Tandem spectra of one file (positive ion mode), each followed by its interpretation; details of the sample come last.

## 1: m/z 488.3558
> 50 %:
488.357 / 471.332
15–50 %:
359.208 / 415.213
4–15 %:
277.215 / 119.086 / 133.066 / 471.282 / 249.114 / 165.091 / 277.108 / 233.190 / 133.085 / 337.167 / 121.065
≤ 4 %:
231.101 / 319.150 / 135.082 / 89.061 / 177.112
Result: Ion formula C26H50NO7+; adduct and structure open. Class: Benzene and substituted derivatives. Estimated probability 0.99. RT = 1.1 min.
Peaks:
119.086 C9H11+
121.065 C8H9O+
133.066 C9H9O+
165.091 C10H13O2+
231.101 C14H15O3+
233.190 C16H25O+
249.114 C14H17O4+
359.208 C18H31O7+
471.332 C26H47O7+
488.357 precursor

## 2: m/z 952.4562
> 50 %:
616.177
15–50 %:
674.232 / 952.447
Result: Unassigned. RT = 1.5 min

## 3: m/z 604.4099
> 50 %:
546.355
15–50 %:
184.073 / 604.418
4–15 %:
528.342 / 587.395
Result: Unknown. RT = 1.6 min

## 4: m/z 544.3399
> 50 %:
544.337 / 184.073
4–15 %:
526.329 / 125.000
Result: lysophosphatidylcholine; LPC 20:4; C28H50NO7P; [M+H]+. RT = 1.3 min.
Peaks:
125.000 C2H6O4P+
184.073 C5H15NO4P+
526.329 C28H49NO6P+
544.337 precursor

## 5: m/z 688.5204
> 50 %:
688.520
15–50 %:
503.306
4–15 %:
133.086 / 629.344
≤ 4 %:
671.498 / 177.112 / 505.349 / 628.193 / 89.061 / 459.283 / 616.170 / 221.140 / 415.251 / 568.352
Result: Likely formula C34H70O12 ([M+NH4]+, ion C34H74NO12+). Class: Organooxygen compounds. Estimated probability 0.96. RT = 1.5 min.
Peaks:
133.086 C6H13O3+
177.112 C8H17O4+
221.140 C10H21O5+
459.283 C20H43O11+
503.306 C22H47O12+
671.498 C34H71O12+
688.520 precursor
Possible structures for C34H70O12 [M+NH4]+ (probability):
CCCCCCCCCCCCOCCOCCOCCOCCOCCOCCOCCOCCOCCOCCOCCO 0.15
CCCCCCCCCCC(C)OCCOCCOCCOCCOCCOCCOCCOCCOCCOCCOCCO (in silico) 0.05
something else 0.80

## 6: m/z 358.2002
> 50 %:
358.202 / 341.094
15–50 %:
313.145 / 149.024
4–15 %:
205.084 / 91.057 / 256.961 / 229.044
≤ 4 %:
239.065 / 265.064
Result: Unknown. RT = 1.0 min

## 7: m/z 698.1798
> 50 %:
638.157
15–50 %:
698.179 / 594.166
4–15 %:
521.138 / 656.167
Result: Unassigned. RT = 1.2 min

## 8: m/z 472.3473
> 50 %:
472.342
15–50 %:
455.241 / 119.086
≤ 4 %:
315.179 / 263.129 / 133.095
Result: No annotation. RT = 1.3 min

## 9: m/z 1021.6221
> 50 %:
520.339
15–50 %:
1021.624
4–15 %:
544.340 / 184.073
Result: No confident match or formula. RT = 1.4 min

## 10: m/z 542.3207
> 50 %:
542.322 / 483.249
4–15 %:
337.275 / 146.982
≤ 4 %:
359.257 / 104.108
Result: Likely formula C26H50NO7P ([M+Na]+, ion C26H50NNaO7P+). Class: Glycerophospholipids. Estimated probability 0.96. RT = 1.4 min.
Peaks:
104.108 C5H14NO+
146.982 C2H5NaO4P+
337.275 C21H37O3+
483.249 C23H41NaO7P+
542.322 precursor

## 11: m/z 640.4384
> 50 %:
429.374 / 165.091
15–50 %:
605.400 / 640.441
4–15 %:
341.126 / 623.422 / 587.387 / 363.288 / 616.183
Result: Likely formula C35H58O9 ([M+NH4]+, ion C35H62NO9+). Class: Prenol lipids. Estimated probability 0.98. RT = 1.1 min.
Peaks:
165.091 C10H13O2+
363.288 C23H39O3+
429.374 C29H49O2+
640.441 precursor

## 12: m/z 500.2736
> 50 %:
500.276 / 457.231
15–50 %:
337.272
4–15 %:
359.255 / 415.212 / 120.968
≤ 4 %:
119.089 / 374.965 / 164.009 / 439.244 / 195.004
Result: Lipid LPE 18:2 (C23H44NO7P, [M+Na]+); chains and positions are not fixed. Estimated probability 0.94. RT = 1.4 min.
Peaks:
120.968 C2H2O4P+
164.009 C2H8NNaO4P+
359.255 C21H36NaO3+
457.231 C21H39NaO7P+
500.276 precursor

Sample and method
Method: positive mode
Run type: pooled QC
Data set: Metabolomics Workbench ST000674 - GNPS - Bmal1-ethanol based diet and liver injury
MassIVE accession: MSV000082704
